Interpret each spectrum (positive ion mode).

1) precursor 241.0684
strong (>30%): 181.0474 [C7H10NaO4+ (loss of C2H4O2)] 241.0688 [C9H14NaO6+ precursor] 159.0655 [C7H11O4+ (loss of C2H3NaO2)]
weak (<5%): 57.0341
Call: [M+Na]+ of C9H14O6: triacetin, CC(=O)OCC(COC(C)=O)OC(C)=O, or an isomer much like it. Class: Glycerolipids. Confidence 0.96. tR 0.0 min.
Structure candidates for C9H14O6 [M+Na]+, most likely first: triacetin, CC(=O)OCC(COC(C)=O)OC(C)=O, p=0.47; other, p=0.53

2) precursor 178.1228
strong (>30%): 178.1228 [C11H16NO+ precursor] 119.0494 [C8H7O+ (loss of C3H9N)]
medium (5-30%): 91.0544 [C7H7+ (loss of C4H9NO)] 58.0657 [C3H8N+] 160.0395
weak (<5%): 120.0526 88.0217 115.8792
Call: The ion is C11H16NO+. Confidence 1.00. tR 0.3 min.
Structure candidates for C11H16NO [M]+, most likely first: (3-formylphenyl)methyl-trimethylazanium, C[N+](C)(C)Cc1cccc(C=O)c1, p=0.29; (2-formylphenyl)methyl-trimethylazanium, C[N+](C)(C)Cc1ccccc1C=O, p=0.27; trimethyl(phenacyl)azanium, C[N+](C)(C)CC(=O)c1ccccc1, p=0.16; (4-formylphenyl)methyl-trimethylazanium, C[N+](C)(C)Cc1ccc(C=O)cc1, p=0.04; other, p=0.24

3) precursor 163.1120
strong (>30%): 121.0650 [C8H9O+ (loss of C3H6)] 163.1125 [C11H15O+ precursor] 139.9827
medium (5-30%): 116.9665 80.9454 105.0338 [C7H5O+ (loss of C4H10)] 55.9350 134.1047
weak (<5%): 105.9348 85.8916
Call: C11H15O+; most likely C11H14O as [M+H]+. No structure assigned. Confidence 0.91. tR 1.1 min.
Structure candidates for C11H14O [M+H]+, most likely first: 4'-Isopropylacetophenone, CC(=O)c1ccc(C(C)C)cc1, p=0.44; other, p=0.56

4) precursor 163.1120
strong (>30%): 121.0651 [C8H9O+ (loss of C3H6)] 163.1118 [C11H15O+ precursor] 139.9824
medium (5-30%): 116.9665 80.9453
weak (<5%): 100.0596 105.0341 [C7H5O+ (loss of C4H10)] 139.8744 155.8976 87.1010 88.9329
Call: C11H15O+; most likely C11H14O as [M+H]+. No structure assigned. Confidence 0.90. tR 2.1 min.
Structure candidates for C11H14O [M+H]+, most likely first: 4'-Isopropylacetophenone, CC(=O)c1ccc(C(C)C)cc1, p=0.44; other, p=0.56

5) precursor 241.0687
strong (>30%): 181.0475 [C7H10NaO4+ (loss of C2H4O2)] 241.0688 [C9H14NaO6+ precursor] 159.0656 [C7H11O4+ (loss of C2H3NaO2)]
weak (<5%): 83.0105 [C2H4NaO2+] 57.0341 117.8824 117.0549
Call: [M+Na]+ of C9H14O6: triacetin, CC(=O)OCC(COC(C)=O)OC(C)=O, or an isomer much like it. Confidence 0.94. tR 3.2 min.
Structure candidates for C9H14O6 [M+Na]+, most likely first: triacetin, CC(=O)OCC(COC(C)=O)OC(C)=O, p=0.41; [2-acetyloxy-2-(2-oxopropoxy)ethyl] acetate, CC(=O)COC(COC(C)=O)OC(C)=O, p=0.04; other, p=0.55

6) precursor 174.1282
strong (>30%): 174.1280 [C12H16N+ precursor]
medium (5-30%): 132.0811 [C9H10N+ (loss of C3H6)] 159.1041 [C11H13N+•] 118.0654 [C8H8N+ (loss of C4H8)] 145.0885 [C10H11N+•]
weak (<5%): 133.1015 158.0967 [C11H12N+ (loss of CH4)] 88.0217 119.0861 144.0811 [C10H10N+ (loss of C2H6)] 105.0699 147.1167 93.0698 106.0651 130.0322 91.0545 146.0959
Call: Formula C12H15N, ion [M+H]+. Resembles 2,2,4-Trimethyl-1,2-dihydroquinoline (c1ccc2c(c1)NC(C)(C)C=C2C) but not peak for peak; possibly an isomer. tR 4.7 min.

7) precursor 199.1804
strong (>30%): 74.0968 [C4H12N+] 100.0757 [C5H10NO+ (loss of C6H13N)]
medium (5-30%): 199.1805 [C11H23N2O+ precursor]
weak (<5%): 72.0446 [C3H6NO+] 83.0858 [C6H11+] 128.9515 117.1029 146.9612 55.0547
Call: C11H23N2O+; most likely C11H22N2O as [M+H]+. No structure assigned. Confidence 0.96. tR 6.5 min.
Structure candidates for C11H22N2O [M+H]+, most likely first: 3-cyclohexyl-1,1-diethylurea, CCN(CC)C(=O)NC1CCCCC1, p=0.20; other, p=0.80

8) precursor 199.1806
strong (>30%): 74.0967 [C4H12N+] 100.0757 [C5H10NO+ (loss of C6H13N)] 199.1806 [C11H23N2O+ precursor]
weak (<5%): 83.0856 [C6H11+] 72.0448 [C3H6NO+] 146.9616 75.1001 120.9594
Call: C11H23N2O+; most likely C11H22N2O as [M+H]+. No structure assigned. Confidence 0.96. tR 7.0 min.
Structure candidates for C11H22N2O [M+H]+, most likely first: 3-cyclohexyl-1,1-diethylurea, CCN(CC)C(=O)NC1CCCCC1, p=0.20; other, p=0.80

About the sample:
MS platform: Q Exactive
Run type: blank
Method: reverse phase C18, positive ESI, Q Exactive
Title: ABX 3D Mouse Plates 1-16
